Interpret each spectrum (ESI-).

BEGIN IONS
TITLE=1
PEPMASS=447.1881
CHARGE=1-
59.014 55 C2H3O2-
61.988 19
71.014 10 C3H3O2-
72.993 5 C2HO3-
73.030 7 C3H5O2-
89.025 5 C3H5O3-
101.025 7 C4H5O3-
139.113 18 C9H15O-
181.124 10 C11H17O2-
183.103 21 C10H15O3-
225.114 7 C12H17O4-
225.149 4 C13H21O3-
227.035 10 C13H7O4-
243.124 100 C12H19O5-
244.127 6
255.030 13
284.033 12
285.040 6
END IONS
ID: The ion is C20H31O11-. Energy setting: 27.5.

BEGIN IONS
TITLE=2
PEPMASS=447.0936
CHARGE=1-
59.014 26
61.988 3
71.014 8
73.030 10
83.014 3
101.025 10
113.025 3
125.097 14
161.046 3
225.150 7
227.035 63 C13H7O4-
228.039 5
255.030 79
256.036 13
284.033 67 C15H8O6-•
285.040 28 C15H9O6-
387.203 4
447.093 100 C21H19O11- (precursor)
END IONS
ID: C21H20O11, [M-H]-: Kaempferol-3-O-glucoside or an isomer (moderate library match). O=c1c(OC2OC(CO)C(O)C(O)C2O)c(-c2ccc(O)cc2)oc2cc(O)cc(O)c12. (Phenylpropanoids and polyketides > Flavonoids). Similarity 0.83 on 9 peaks. Energy setting: 27.5.

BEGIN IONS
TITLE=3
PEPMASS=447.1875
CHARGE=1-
57.035 7 C3H5O-
59.014 96 C2H3O2-
61.988 15
71.014 33 C3H3O2-
73.030 12 C3H5O2-
73.041 11
85.030 13 C4H5O2-
87.009 7 C3H3O3-
89.025 8 C3H5O3-
101.025 19 C4H5O3-
113.025 10 C5H5O3-
130.088 27
199.134 7 C11H19O3-
298.114 7
343.176 14 C17H27O7-
361.187 30 C17H29O8- (C3H2O3 lost)
403.198 100 C19H31O9- (CO2 lost)
404.201 13
END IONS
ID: The ion is C20H31O11-. Energy setting: 27.5.

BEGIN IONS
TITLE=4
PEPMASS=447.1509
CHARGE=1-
59.014 7 C2H3O2-
71.014 4
73.030 1
85.030 1
89.024 4
95.952 2
96.960 3
101.025 2
113.025 1
123.045 63 C7H7O2-
124.049 3
126.031 1
131.035 1
135.046 1
149.046 2
153.056 100 C8H9O3-
154.059 5
447.150 7 C19H27O12- (precursor)
END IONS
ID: Likely formula C19H28O12 ([M-H]-, ion C19H27O12-). Energy setting: 27.5.
Possible structures for C19H28O12 [M-H]- (probability): OCCc1ccc(OC2OC(COC3OCC(O)(CO)C3O)C(O)C(O)C2O)c(O)c1 (in silico): 0.08; OCCc1ccc(O)c(OC2OC(COC3OCC(O)(CO)C3O)C(O)C(O)C2O)c1: 0.06; other: 0.86

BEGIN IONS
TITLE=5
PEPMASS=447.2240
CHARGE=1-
59.014 100 C2H3O2-
60.017 2
61.988 95
71.014 14 C3H3O2-
73.029 5 C3H5O2-
83.014 2
85.030 3
89.025 15 C3H5O3-
101.025 9 C4H5O3-
113.025 7 C5H5O3-
116.929 2
119.035 5 C4H7O4-
125.098 2
143.035 2
161.046 6 C6H9O5-
179.056 5 C6H11O6-
387.203 13 C19H31O8- (C2H4O2 lost)
388.203 1
END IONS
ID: The ion is C21H35O10-. Energy setting: 27.5.

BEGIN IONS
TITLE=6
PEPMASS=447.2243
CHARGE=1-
59.014 100 C2H3O2-
61.988 21
71.014 19 C3H3O2-
73.029 6 C3H5O2-
83.014 2
85.030 5 C4H5O2-
89.025 7 C3H5O3-
99.009 2
101.025 11 C4H5O3-
113.025 7 C5H5O3-
115.004 2
119.035 3
161.046 11 C6H9O5-
179.056 3
225.149 3
283.111 3
285.134 3
387.202 13 C19H31O8- (C2H4O2 lost)
END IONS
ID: The ion is C21H35O10-. Class: Prenol lipids. Energy setting: 27.5.

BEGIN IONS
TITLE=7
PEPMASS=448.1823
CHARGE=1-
59.014 12 C2H3O2-
61.988 100
71.014 5 C3H3O2-
73.030 1
85.030 1
87.045 1
89.024 1
101.025 1
113.025 1
115.004 2
119.050 1
133.015 1
END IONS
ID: Precursor ion composition C19H30NO11-; no structure assigned. Energy setting: 27.5.

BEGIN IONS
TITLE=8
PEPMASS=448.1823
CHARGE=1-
59.014 12 C2H3O2-
61.988 100
71.014 5 C3H3O2-
73.030 1
85.030 1
87.045 1
89.024 1
101.025 1
113.025 1
115.004 2
119.050 1
133.015 1
END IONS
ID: Level 4: C19H30NO11-. Energy setting: 27.5.

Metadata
Source given for the study: Carica papaya
Instrument: Q Exactive
Dataset: Reference metabolome of Carica papaya, several tissues, redundant spectra removed
